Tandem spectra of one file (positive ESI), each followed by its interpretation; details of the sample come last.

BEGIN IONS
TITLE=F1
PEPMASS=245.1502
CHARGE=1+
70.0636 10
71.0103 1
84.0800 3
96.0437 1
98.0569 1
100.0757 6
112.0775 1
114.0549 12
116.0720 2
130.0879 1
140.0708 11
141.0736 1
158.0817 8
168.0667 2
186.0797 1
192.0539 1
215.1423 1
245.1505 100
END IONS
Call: Likely formula C11H21N2O4 ([M]+, ion C11H21N2O4+). RT = 17 s.
Peaks:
84.0800: C5H10N+
96.0437: C5H6NO+
100.0757: C5H10NO+
114.0549: C5H8NO2+
140.0708: C7H10NO2+
158.0817: C7H12NO3+
168.0667: C8H10NO3+
245.1505: C11H21N2O4+ (precursor)
Possible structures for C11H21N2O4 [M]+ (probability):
C[N+](C)(C)C(CO)C(=O)N1CCCC1C(=O)O (in silico) 0.18
other 0.82

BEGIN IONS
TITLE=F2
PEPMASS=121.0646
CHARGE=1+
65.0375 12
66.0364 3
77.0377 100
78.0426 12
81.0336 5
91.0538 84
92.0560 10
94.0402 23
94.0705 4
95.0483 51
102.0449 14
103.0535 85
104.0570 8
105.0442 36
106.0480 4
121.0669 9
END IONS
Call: The ion is C8H9O+. RT = 20 s.
Peaks:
77.0377: C6H5+
81.0336: C5H5O+
91.0538: C7H7+
95.0483: C6H7O+
103.0535: C8H7+

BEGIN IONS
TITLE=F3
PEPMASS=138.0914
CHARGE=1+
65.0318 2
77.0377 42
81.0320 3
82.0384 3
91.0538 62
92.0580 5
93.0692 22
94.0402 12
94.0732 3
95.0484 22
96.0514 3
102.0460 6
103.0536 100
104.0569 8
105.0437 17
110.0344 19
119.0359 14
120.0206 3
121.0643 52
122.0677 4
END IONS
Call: Tentative: Tyramine (C8H11NO, [M+H]+), NCCc1ccc(O)cc1, or a close isomer. RT = 21 s.
Peaks:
77.0377: C6H5+
91.0538: C7H7+
93.0692: C7H9+
95.0484: C6H7O+
103.0536: C8H7+
121.0643: C8H9O+

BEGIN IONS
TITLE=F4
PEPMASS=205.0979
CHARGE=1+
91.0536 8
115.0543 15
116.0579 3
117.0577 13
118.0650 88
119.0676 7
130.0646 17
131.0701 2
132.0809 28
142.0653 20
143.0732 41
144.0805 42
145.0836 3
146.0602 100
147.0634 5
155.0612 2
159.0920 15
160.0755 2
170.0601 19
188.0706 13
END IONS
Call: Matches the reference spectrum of Tryptophan. Formula C11H12N2O2, ion [M+H]+, structure NC(Cc1c[nH]c2ccccc12)C(=O)O. RT = 50 s.
Peaks:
91.0536: C7H7+
115.0543: C9H7+
117.0577: C8H7N+•
118.0650: C8H8N+ from *c1c[nH]c2ccccc12
130.0646: C9H8N+ indolylmethyl (quinolinium)
132.0809: C9H10N+ from *Cc1c[nH]c2ccccc12
142.0653: C10H8N+
143.0732: C10H9N+•
144.0805: C10H10N+
146.0602: C9H8NO+
159.0920: C10H11N2+ tryptophan immonium
170.0601: C11H8NO+
188.0706: C11H10NO2+

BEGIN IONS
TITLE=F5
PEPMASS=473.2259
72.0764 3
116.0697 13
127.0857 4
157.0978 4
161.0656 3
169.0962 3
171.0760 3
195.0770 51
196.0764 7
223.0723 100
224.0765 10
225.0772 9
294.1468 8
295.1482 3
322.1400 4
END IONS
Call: Unassigned. RT = 56 s

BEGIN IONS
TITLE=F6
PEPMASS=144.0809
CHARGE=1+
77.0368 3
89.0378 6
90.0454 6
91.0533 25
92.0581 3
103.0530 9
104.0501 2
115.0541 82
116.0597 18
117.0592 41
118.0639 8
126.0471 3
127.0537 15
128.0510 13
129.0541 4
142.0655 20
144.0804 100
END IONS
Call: The ion is C10H10N+. Likely class: Indoles and derivatives. RT = 66 s.
Peaks:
89.0378: C7H5+
91.0533: C7H7+
115.0541: C9H7+
127.0537: C10H7+
144.0804: C10H10N+ (precursor)

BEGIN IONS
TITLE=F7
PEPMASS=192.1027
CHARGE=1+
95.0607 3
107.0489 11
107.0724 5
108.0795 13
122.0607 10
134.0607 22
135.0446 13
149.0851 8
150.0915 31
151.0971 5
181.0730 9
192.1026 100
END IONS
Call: The ion is C11H14NO2+. Likely class: Pyridines and derivatives. RT = 146 s.
Peaks:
107.0489: C7H7O+
107.0724: C7H9N+•
122.0607: C7H8NO+
134.0607: C8H8NO+
135.0446: C8H7O2+
150.0915: C9H12NO+
192.1026: C11H14NO2+ (precursor)

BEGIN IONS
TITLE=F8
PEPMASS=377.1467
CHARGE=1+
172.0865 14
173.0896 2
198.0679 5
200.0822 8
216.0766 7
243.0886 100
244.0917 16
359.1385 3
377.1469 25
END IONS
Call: Formula C17H20N4O6, ion [M+H]+. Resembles Riboflavin (Cc1cc2nc3c(=O)[nH]c(=O)nc-3n(CC(O)C(O)C(O)CO)c2cc1C) but not peak for peak; possibly an isomer. RT = 167 s.
Peaks:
172.0865: C10H10N3+
200.0822: C11H10N3O+
243.0886: C12H11N4O2+
377.1469: C17H21N4O6+ (precursor)

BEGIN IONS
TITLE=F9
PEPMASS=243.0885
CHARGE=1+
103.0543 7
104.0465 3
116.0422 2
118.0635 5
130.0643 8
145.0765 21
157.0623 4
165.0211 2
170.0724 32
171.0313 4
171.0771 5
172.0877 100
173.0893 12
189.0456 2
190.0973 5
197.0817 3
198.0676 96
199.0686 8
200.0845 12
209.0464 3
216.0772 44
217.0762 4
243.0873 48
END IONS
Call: Level 2: lumichrome | C12H10N4O2 | [M+H]+ | Cc1cc2nc3nc(O)nc(O)c3nc2cc1C. RT = 209 s.
Peaks:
103.0543: C8H7+
130.0643: C9H8N+
145.0765: C9H9N2+
170.0724: C10H8N3+
172.0877: C10H10N3+
197.0817: C11H9N4+
198.0676: C11H8N3O+
216.0772: C11H10N3O2+
243.0873: C12H11N4O2+ (precursor)

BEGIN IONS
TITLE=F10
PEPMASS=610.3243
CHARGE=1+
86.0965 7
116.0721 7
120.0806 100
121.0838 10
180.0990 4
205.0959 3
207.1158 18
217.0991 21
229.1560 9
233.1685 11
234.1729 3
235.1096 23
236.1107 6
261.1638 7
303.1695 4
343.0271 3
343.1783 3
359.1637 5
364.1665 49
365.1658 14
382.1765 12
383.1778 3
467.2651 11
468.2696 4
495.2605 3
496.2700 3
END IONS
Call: Likely formula C32H43N5O7 ([M+H]+, ion C32H44N5O7+). RT = 240 s.
Peaks:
86.0965: C5H12N+
120.0806: C8H10N+
207.1158: C16H15+
229.1560: C11H21N2O3+
235.1096: C15H13N3+•
261.1638: C20H21+
359.1637: C24H23O3+
364.1665: C21H22N3O3+
382.1765: C21H24N3O4+
467.2651: C26H35N4O4+
Possible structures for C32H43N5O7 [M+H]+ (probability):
CC(C)CC(NC(=O)C(Cc1ccccc1)NC(=O)C(CO)NC(=O)C(N)Cc1ccccc1)C(=O)N1CCCC1C(=O)O (in silico) 0.14
CCC(C)C(NC(=O)C(Cc1ccccc1)NC(=O)C(CO)NC(=O)C(N)Cc1ccccc1)C(=O)N1CCCC1C(=O)O (in silico) 0.10
other 0.76

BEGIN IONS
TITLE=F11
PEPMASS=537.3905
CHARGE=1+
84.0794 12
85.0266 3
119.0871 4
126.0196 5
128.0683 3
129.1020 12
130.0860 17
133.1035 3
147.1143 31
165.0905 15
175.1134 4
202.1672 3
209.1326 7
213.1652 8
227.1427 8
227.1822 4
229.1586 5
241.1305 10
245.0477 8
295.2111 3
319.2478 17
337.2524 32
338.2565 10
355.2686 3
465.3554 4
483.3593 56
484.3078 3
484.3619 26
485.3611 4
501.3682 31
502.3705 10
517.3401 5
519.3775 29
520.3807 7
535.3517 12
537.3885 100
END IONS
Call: [M+H]+ of Lys-CA (C30H52N2O6); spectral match. C12CCC(C(C)CCC(=O)NC(CCCCN)C(=O)O)C1(C)C(O)CC1C2C(O)CC2CC(O)CCC21C. RT = 257 s.
Peaks:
129.1020: C6H13N2O+
130.0860: C6H12NO2+ from *C(CCCCN)C(=O)O
209.1326: C16H17+
213.1652: C16H21+
227.1427: C16H19O+
229.1586: C16H21O+
295.2111: C14H31O6+
319.2478: C17H35O5+
483.3593: C30H47N2O3+
501.3682: C30H49N2O4+
519.3775: C30H51N2O5+
537.3885: C30H53N2O6+ (precursor)

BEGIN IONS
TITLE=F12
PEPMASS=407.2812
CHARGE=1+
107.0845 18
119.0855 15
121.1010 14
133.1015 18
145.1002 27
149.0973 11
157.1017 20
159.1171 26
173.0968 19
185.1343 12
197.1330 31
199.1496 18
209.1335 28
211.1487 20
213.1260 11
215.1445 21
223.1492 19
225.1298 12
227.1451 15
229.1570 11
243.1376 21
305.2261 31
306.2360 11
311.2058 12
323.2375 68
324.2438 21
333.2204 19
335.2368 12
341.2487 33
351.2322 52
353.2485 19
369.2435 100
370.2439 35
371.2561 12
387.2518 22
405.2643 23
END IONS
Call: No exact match. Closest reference: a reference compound, CCOC(=O)CCC(C)C1CCC2C3C(O)CC4CC(=O)CCC4(C)C3CC(=O)C12C ([M+H]+ 433.2949), shifted by -26.0157 (-C2H2). Ion C24H39O5+, neutral C24H38O5. The formula is firmer than the structure. RT = 269 s.
Peaks:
119.0855: C9H11+
121.1010: C9H13+
133.1015: C10H13+
145.1002: C11H13+
149.0973: C10H13O+
157.1017: C12H13+
159.1171: C12H15+
197.1330: C15H17+
199.1496: C15H19+
209.1335: C16H17+
211.1487: C16H19+
215.1445: C15H19O+
223.1492: C17H19+
305.2261: C23H29+
323.2375: C23H31O+
341.2487: C23H33O2+
353.2485: C24H33O2+
371.2561: C24H35O3+

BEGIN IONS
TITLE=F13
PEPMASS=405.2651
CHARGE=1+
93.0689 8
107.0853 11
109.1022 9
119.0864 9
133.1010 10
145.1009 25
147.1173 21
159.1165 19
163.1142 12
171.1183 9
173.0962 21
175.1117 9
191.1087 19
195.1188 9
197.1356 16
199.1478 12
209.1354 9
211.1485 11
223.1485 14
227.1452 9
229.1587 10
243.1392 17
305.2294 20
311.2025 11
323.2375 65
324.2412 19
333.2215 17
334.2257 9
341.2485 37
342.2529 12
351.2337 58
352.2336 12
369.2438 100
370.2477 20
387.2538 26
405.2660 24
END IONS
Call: Tentative: 3a-7,12-diketo-cholanic-acid (C24H36O5, [M+H]+), C12CC(=O)C3C(CC(=O)C4(C)C(C(C)CCC(=O)O)CCC34)C1(C)CCC(O)C2, or a close isomer. RT = 270 s.
Peaks:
93.0689: C7H9+
107.0853: C8H11+
109.1022: C8H13+
119.0864: C9H11+
133.1010: C10H13+
145.1009: C11H13+
147.1173: C11H15+
159.1165: C12H15+
199.1478: C15H19+
211.1485: C16H19+
229.1587: C16H21O+
243.1392: C16H19O2+
311.2025: C21H27O2+
323.2375: C23H31O+
333.2215: C24H29O+
341.2485: C23H33O2+
351.2337: C24H31O2+
369.2438: C24H33O3+
387.2538: C24H35O4+
405.2660: C24H37O5+ (precursor)

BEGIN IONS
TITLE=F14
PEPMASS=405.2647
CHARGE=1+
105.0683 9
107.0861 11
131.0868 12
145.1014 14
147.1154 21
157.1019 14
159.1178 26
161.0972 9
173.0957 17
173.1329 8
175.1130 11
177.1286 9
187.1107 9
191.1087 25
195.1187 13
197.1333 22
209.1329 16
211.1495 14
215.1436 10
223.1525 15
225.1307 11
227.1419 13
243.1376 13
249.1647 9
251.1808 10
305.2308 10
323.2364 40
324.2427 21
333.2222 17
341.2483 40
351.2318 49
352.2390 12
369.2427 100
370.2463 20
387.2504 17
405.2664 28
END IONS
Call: [M+H]+ of C24H36O5. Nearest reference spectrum 3a-7,12-diketo-cholanic-acid, CC(CCC(=O)O)C1CCC2C3C(=O)CC4CC(O)CCC4(C)C3CC(=O)C12C; the fit is partial, so an isomer is as likely. RT = 271 s.
Peaks:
107.0861: C8H11+
145.1014: C11H13+
157.1019: C12H13+
159.1178: C12H15+
197.1333: C15H17+
209.1329: C16H17+
211.1495: C16H19+
215.1436: C15H19O+
227.1419: C16H19O+
243.1376: C16H19O2+
305.2308: C16H33O5+
323.2364: C23H31O+
333.2222: C24H29O+
341.2483: C23H33O2+
351.2318: C24H31O2+
352.2390: C24H32O2+•
369.2427: C24H33O3+
405.2664: C24H37O5+ (precursor)

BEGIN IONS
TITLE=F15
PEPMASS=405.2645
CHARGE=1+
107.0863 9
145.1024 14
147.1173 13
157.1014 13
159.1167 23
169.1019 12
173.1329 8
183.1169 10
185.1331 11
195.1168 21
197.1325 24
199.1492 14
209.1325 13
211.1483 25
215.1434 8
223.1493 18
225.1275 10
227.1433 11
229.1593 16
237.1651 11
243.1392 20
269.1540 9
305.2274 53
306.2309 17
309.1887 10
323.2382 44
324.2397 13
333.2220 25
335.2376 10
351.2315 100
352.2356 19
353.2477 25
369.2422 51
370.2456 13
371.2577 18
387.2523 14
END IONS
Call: [M+H]+ of 3a-7,12-diketo-cholanic-acid (C24H36O5); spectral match. CC(CCC(=O)O)C1CCC2C3C(=O)CC4CC(O)CCC4(C)C3CC(=O)C12C. RT = 276 s.
Peaks:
107.0863: C8H11+
145.1024: C11H13+
147.1173: C11H15+
157.1014: C12H13+
159.1167: C12H15+
169.1019: C13H13+
183.1169: C14H15+
185.1331: C14H17+
195.1168: C15H15+
197.1325: C15H17+
199.1492: C15H19+
209.1325: C16H17+
211.1483: C16H19+
215.1434: C15H19O+
227.1433: C16H19O+
229.1593: C16H21O+
243.1392: C16H19O2+
305.2274: C23H29+
323.2382: C23H31O+
333.2220: C24H29O+
351.2315: C24H31O2+
369.2422: C24H33O3+
387.2523: C24H35O4+

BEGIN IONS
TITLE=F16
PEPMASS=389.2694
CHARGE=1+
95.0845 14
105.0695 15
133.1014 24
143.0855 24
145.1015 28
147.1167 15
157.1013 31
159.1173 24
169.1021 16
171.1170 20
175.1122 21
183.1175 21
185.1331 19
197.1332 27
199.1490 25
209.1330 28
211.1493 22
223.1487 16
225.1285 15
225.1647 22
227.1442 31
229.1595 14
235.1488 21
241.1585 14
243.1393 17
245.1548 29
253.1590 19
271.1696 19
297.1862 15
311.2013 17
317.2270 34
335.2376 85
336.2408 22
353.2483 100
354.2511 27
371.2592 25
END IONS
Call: The ion is C24H37O4+. RT = 291 s.
Peaks:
95.0845: C7H11+
105.0695: C8H9+
133.1014: C10H13+
143.0855: C11H11+
145.1015: C11H13+
147.1167: C11H15+
157.1013: C12H13+
159.1173: C12H15+
169.1021: C13H13+
171.1170: C13H15+
175.1122: C12H15O+
183.1175: C14H15+
185.1331: C14H17+
197.1332: C15H17+
199.1490: C15H19+
209.1330: C16H17+
211.1493: C16H19+
225.1647: C17H21+
227.1442: C16H19O+
229.1595: C16H21O+
241.1585: C17H21O+
243.1393: C16H19O2+
245.1548: C16H21O2+
271.1696: C18H23O2+
311.2013: C21H27O2+
317.2270: C24H29+
335.2376: C24H31O+
353.2483: C24H33O2+
371.2592: C24H35O3+

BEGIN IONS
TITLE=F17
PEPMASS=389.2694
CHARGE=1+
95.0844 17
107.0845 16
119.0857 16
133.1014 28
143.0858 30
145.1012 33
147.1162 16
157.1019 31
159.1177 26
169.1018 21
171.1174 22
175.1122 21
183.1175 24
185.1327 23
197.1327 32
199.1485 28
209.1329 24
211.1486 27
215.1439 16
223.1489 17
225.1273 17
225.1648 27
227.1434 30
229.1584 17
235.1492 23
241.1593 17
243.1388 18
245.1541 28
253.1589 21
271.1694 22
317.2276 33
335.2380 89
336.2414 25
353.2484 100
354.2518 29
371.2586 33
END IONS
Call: The ion is C24H37O4+. Likely class: Steroids and steroid derivatives. RT = 293 s.
Peaks:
119.0857: C9H11+
133.1014: C10H13+
143.0858: C11H11+
145.1012: C11H13+
147.1162: C11H15+
157.1019: C12H13+
159.1177: C12H15+
169.1018: C13H13+
171.1174: C13H15+
175.1122: C12H15O+
183.1175: C14H15+
185.1327: C14H17+
197.1327: C15H17+
199.1485: C15H19+
209.1329: C16H17+
211.1486: C16H19+
215.1439: C15H19O+
225.1648: C17H21+
227.1434: C16H19O+
229.1584: C16H21O+
241.1593: C17H21O+
243.1388: C16H19O2+
245.1541: C16H21O2+
271.1694: C18H23O2+
317.2276: C24H29+
335.2380: C24H31O+
353.2484: C24H33O2+
371.2586: C24H35O3+

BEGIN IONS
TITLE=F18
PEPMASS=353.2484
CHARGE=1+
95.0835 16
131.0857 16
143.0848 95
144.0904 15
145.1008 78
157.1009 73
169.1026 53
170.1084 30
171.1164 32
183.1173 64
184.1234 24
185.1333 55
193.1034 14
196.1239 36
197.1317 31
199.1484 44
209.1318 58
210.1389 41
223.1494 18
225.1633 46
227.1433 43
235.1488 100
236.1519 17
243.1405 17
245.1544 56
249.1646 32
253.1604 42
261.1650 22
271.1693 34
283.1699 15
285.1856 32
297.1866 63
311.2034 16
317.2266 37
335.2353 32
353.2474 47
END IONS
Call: The ion is C24H33O2+. May be an in-source fragment. RT = 293 s.
Peaks:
131.0857: C10H11+
143.0848: C11H11+
145.1008: C11H13+
157.1009: C12H13+
170.1084: C13H14+•
171.1164: C13H15+
183.1173: C14H15+
185.1333: C14H17+
196.1239: C15H16+•
197.1317: C15H17+
199.1484: C15H19+
209.1318: C16H17+
223.1494: C17H19+
225.1633: C17H21+
227.1433: C16H19O+
235.1488: C18H19+
245.1544: C16H21O2+
249.1646: C19H21+
253.1604: C18H21O+
271.1693: C18H23O2+
283.1699: C19H23O2+
285.1856: C19H25O2+
297.1866: C20H25O2+
317.2266: C24H29+
335.2353: C24H31O+
353.2474: C24H33O2+ (precursor)

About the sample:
Organism or sample type: Acinonyx jubatus
Instrument: maXis
Project: SEED - Cheetah diet / liver necrosis study
Repository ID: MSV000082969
